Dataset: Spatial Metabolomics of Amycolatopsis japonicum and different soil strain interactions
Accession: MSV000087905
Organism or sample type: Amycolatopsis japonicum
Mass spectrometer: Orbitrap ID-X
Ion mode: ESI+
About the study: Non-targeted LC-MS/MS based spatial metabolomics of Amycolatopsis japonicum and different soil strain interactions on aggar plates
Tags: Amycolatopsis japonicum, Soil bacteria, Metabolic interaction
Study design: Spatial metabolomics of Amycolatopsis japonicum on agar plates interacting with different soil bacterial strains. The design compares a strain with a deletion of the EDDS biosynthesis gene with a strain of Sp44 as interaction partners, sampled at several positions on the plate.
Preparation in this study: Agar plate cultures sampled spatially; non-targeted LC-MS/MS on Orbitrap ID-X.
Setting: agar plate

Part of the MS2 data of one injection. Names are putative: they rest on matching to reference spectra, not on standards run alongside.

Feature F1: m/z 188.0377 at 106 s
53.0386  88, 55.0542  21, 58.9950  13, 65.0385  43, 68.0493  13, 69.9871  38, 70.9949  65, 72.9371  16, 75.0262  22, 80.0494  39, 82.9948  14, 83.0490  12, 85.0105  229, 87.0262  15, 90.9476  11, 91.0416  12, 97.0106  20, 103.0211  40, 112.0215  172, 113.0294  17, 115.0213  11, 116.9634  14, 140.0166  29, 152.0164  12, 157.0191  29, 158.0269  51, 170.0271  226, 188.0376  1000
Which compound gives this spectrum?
Main product ions: 170.0271 C7H8NO2S+, 158.0269 C6H8NO2S+, 112.0215 C5H6NS+, 85.0105 C4H5S+, 70.9949 C3H3S+, 53.0386 C4H5+. C7H10NO3S+; most likely C7H9NO3S as [M+H]+. No structure assigned. Likely class: Azoles.
Chance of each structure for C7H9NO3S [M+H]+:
5-(2-hydroxyethyl)-4-methyl-1,3-thiazole-2-carboxylic acid, Cc1nc(C(=O)O)sc1CCO: 0.20
other: 0.80

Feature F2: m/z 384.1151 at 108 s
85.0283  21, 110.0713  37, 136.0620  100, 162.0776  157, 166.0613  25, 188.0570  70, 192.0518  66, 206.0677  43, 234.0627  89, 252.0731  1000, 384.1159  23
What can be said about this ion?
Fragment formulas: 252.0731 C9H10N5O4+, 234.0627 C9H8N5O3+, 162.0776 C7H8N5+, 136.0620 C5H6N5+. Putatively S-N6-succinyladenosine (C14H17N5O8, [M+H]+): O=C(O)CC(Nc1ncnc2c1ncn2C1OC(CO)C(O)C1O)C(=O)O. Belongs to Nucleosides, nucleotides, and analogues / Purine nucleosides.

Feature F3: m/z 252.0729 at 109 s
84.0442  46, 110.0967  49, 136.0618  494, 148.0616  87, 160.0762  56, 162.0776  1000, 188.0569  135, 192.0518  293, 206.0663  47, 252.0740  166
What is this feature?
Fragments: 206.0663 C8H8N5O2+, 192.0518 C7H6N5O2+, 188.0569 C8H6N5O+, 162.0776 C7H8N5+, 148.0616 C6H6N5+, 136.0618 C5H6N5+. Composition C9H10N5O4+; not identified further. Likely class: Carboxylic acids and derivatives.

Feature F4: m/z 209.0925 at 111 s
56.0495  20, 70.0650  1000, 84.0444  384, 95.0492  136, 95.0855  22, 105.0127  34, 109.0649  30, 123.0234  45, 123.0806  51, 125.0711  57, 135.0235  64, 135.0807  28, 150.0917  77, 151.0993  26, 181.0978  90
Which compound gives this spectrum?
Main product ions: 95.0492 C6H7O+, 84.0444 C4H6NO+, 70.0650 C4H8N+. Composition C10H13N2O3+; not identified further. Likely class: Carboxylic acids and derivatives. Possibly formed in the source.

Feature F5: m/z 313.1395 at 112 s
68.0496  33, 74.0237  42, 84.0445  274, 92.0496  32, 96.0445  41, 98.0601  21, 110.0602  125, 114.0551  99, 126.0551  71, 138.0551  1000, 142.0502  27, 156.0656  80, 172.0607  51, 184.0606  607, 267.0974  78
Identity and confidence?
Peaks explained: 184.0606 C8H10NO4+, 138.0551 C7H8NO2+. Composition C14H21N2O6+; not identified further.

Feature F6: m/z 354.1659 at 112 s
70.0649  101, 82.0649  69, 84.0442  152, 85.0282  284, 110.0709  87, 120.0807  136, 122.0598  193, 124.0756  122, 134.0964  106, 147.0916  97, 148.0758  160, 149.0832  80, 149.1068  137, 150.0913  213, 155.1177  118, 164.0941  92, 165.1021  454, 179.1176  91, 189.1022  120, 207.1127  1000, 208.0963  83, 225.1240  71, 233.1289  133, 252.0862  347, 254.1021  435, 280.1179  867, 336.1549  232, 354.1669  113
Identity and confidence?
Main product ions: 280.1179 C14H18NO5+, 254.1021 C12H16NO5+, 207.1127 C11H15N2O2+, 165.1021 C9H13N2O+. C16H24N3O6+; most likely C16H23N3O6 as [M+H]+. No structure assigned. Likely class: Carboxylic acids and derivatives.

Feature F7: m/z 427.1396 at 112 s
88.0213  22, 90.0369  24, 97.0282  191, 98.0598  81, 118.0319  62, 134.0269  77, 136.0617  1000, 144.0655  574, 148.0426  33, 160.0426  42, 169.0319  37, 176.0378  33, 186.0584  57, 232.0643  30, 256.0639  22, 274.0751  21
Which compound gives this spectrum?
Fragment formulas: 144.0655 C6H10NO3+, 136.0617 C5H6N5+, 98.0598 C5H8NO+, 97.0282 C5H5O2+. C16H23N6O6S+; most likely C16H22N6O6S as [M+H]+. No structure assigned. Likely class: 5'-deoxyribonucleosides.
Chance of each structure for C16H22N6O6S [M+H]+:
CC(=O)NC(CCSCC1OC(n2cnc3c(N)ncnc32)C(O)C1O)C(=O)O (in silico): 0.21
other: 0.79

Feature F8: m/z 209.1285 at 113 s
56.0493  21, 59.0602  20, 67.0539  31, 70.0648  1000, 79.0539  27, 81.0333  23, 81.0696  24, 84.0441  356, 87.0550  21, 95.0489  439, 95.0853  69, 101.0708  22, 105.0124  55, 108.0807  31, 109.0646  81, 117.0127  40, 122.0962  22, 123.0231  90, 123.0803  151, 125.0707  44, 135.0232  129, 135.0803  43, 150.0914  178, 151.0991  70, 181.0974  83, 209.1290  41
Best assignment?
Fragments: 181.0974 C9H13N2O2+, 150.0914 C9H12NO+, 123.0803 C8H11O+, 95.0489 C6H7O+, 84.0441 C4H6NO+, 70.0648 C4H8N+. Composition C11H17N2O2+; not identified further.

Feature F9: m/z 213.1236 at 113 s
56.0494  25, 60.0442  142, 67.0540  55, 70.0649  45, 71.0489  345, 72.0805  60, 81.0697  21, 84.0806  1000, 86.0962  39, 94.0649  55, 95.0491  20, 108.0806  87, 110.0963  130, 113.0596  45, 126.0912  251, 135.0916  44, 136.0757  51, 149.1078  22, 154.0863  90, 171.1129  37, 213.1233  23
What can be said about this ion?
Assigned ions: 84.0806 C5H10N+, 71.0489 C4H7O+. C10H17N2O3+; most likely C10H16N2O3 as [M+H]+. No structure assigned.

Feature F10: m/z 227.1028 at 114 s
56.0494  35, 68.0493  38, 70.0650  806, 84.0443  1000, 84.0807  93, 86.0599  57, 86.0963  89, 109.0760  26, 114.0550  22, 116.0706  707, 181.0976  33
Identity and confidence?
Diagnostic: 70.0650 pyrrolinium (proline/pyrrolidine immonium). [M+H]+, C10H14N2O4, O=C1CCC(C(=O)N2CCCC2C(=O)O)N1, PyroGlu-Pro [level 2]. Belongs to Organic acids and derivatives / Carboxylic acids and derivatives.

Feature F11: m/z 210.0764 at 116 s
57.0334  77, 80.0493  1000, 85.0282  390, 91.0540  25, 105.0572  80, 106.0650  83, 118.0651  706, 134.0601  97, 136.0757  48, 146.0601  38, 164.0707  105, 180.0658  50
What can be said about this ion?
Peaks explained: 164.0707 C9H10NO2+, 118.0651 C8H8N+, 85.0282 C4H5O2+, 80.0493 C5H6N+. Composition C10H12NO4+; not identified further.

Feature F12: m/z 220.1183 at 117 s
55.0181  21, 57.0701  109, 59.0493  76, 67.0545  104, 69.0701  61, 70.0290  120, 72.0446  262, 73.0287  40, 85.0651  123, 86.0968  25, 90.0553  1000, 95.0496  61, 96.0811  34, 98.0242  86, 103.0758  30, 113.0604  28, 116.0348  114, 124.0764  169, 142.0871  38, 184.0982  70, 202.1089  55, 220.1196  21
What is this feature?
Main product ions: 124.0764 C7H10NO+, 116.0348 C4H6NO3+, 90.0553 C3H8NO2+, 85.0651 C5H9O+, 72.0446 C3H6NO+, 70.0290 C3H4NO+. pantothenic acid, C9H17NO5, [M+H]+, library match (level 2). SMILES CC(C)(CO)C(O)C(=O)NCCC(=O)O. (Organic oxygen compounds / Organooxygen compounds)

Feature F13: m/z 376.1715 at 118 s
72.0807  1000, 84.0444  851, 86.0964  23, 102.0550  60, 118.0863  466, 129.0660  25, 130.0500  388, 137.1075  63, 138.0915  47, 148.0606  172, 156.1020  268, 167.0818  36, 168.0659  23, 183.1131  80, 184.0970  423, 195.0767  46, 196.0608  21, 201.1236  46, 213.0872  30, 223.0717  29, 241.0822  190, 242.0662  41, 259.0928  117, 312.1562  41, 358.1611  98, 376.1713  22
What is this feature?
Peaks explained: 184.0970 C9H14NO3+, 118.0863 C5H12NO2+, 84.0444 C4H6NO+, 72.0807 C4H10N+. C15H26N3O8+; most likely C15H25N3O8 as [M+H]+. No structure assigned. Likely class: Carboxylic acids and derivatives.
Chance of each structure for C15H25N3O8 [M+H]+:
Glu-Glu-Val, CC(C)C(NC(=O)C(CCC(=O)O)NC(=O)C(N)CCC(=O)O)C(=O)O: 0.06
CC(C)C(NC(=O)CCC(N)C(=O)NC(CCC(=O)O)C(=O)O)C(=O)O (in silico): 0.05
other: 0.89

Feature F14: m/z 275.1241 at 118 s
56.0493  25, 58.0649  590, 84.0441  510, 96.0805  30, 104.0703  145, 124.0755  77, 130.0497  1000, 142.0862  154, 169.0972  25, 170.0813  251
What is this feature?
Peaks explained: 170.0813 C8H12NO3+, 142.0862 C7H12NO2+, 130.0497 C5H8NO3+, 104.0703 C4H10NO2+, 84.0441 C4H6NO+, 58.0649 C3H8N+. C11H19N2O6+; most likely C11H18N2O6 as [M+H]+. No structure assigned. Likely class: Carboxylic acids and derivatives.
Chance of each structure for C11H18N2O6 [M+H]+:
CCC(NC(=O)CCC(NC(C)=O)C(=O)O)C(=O)O (in silico): 0.22
other: 0.78

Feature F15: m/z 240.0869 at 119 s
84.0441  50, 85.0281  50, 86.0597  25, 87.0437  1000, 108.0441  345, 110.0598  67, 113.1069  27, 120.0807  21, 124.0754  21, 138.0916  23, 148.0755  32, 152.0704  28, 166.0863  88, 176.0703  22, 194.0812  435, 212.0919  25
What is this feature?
Assigned ions: 194.0812 C10H12NO3+, 87.0437 C4H7O2+. Composition C11H14NO5+; not identified further.

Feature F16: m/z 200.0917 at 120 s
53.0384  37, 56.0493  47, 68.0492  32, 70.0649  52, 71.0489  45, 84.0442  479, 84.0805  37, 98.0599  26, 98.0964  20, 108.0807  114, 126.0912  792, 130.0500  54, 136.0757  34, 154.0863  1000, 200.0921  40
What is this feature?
Main product ions: 154.0863 C8H12NO2+, 126.0912 C7H12NO+. Composition C9H14NO4+; not identified further. Likely class: Carboxylic acids and derivatives.

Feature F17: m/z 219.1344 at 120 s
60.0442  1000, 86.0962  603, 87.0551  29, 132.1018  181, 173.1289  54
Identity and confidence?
The precursor loses CH2O2 (formic acid (or H2O + CO)) to 173.1289, C3H5NO2 (a serine residue) to 132.1018. Characteristic ions: 86.0962 leucine/isoleucine immonium. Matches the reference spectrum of Serylleucine. Formula C9H18N2O4, ion [M+H]+, structure CC(C)CC(NC(=O)C(N)CO)C(=O)O. Isomers are not excluded. Belongs to Organic acids and derivatives / Carboxylic acids and derivatives.

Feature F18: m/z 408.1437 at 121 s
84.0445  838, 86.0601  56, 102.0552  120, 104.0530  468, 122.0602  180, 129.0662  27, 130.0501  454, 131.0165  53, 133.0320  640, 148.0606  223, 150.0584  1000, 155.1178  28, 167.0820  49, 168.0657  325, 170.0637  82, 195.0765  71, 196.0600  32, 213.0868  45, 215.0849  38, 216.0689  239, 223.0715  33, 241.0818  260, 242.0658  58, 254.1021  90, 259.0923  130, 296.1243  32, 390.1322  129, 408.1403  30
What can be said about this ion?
Peaks explained: 168.0657 C8H10NO3+, 150.0584 C5H12NO2S+, 133.0320 C5H9O2S+, 130.0501 C5H8NO3+, 104.0530 C4H10NS+, 84.0445 C4H6NO+. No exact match. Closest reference: gamma-Glutamylmethionine, CSCCC(NC(=O)CCC(N)C(=O)O)C(=O)O ([M+H]+ 279.1009), shifted by +129.0426 (+C5H7NO3). Ion C15H26N3O8S+, neutral C15H25N3O8S. Likely change: a glutamyl residue added. The link is tentative.

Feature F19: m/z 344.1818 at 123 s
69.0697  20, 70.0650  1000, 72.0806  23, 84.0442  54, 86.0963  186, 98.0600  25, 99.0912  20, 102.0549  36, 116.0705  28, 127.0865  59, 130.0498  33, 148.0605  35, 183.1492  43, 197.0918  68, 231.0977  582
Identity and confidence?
Assigned ions: 231.0977 C9H15N2O5+, 197.0918 C9H13N2O3+, 127.0865 C6H11N2O+, 86.0963 C5H12N+, 84.0442 C4H6NO+, 70.0650 C4H8N+. C15H26N3O6+; most likely C15H25N3O6 as [M+H]+. No structure assigned. Likely class: Polypeptides.
Chance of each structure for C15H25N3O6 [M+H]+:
Ile-Asp-Pro, CCC(C)C(N)C(=O)NC(CC(=O)O)C(=O)N1CCCC1C(=O)O: 0.49
Leu-Asp-Pro, CC(C)CC(N)C(=O)NC(CC(=O)O)C(=O)N1CCCC1C(=O)O: 0.11
other: 0.40

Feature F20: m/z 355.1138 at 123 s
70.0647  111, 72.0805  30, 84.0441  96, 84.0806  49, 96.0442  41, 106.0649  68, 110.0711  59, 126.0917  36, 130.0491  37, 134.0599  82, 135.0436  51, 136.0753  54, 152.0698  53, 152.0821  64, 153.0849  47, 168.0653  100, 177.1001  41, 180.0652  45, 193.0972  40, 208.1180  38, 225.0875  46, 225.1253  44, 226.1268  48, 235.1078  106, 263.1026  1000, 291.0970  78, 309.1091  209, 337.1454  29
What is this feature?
Fragments: 309.1091 C14H17N2O6+, 263.1026 C13H15N2O4+, 235.1078 C12H15N2O3+, 168.0653 C8H10NO3+, 84.0441 C4H6NO+, 70.0647 C4H8N+. C15H19N2O8+; most likely C15H18N2O8 as [M+H]+. No structure assigned. Likely class: Carboxylic acids and derivatives.

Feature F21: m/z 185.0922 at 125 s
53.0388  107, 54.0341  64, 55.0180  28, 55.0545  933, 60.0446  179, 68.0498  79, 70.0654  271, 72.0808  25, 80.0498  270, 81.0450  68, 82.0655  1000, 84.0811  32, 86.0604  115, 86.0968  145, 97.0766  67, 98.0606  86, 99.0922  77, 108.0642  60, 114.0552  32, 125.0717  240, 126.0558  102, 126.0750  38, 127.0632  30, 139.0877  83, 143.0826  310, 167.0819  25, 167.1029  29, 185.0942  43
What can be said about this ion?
Assigned ions: 82.0655 C5H8N+, 70.0654 C4H8N+, 55.0545 C4H7+. Composition C8H13N2O3+; not identified further.

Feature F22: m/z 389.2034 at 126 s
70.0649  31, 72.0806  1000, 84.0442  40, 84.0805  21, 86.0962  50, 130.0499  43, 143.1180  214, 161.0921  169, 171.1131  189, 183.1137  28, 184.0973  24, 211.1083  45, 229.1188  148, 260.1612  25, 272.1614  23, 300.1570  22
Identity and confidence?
Fragment formulas: 171.1131 C8H15N2O2+, 161.0921 C6H13N2O3+, 143.1180 C7H15N2O+, 72.0806 C4H10N+. C16H29N4O7+; most likely C16H28N4O7 as [M+H]+. No structure assigned. Likely class: Carboxylic acids and derivatives.
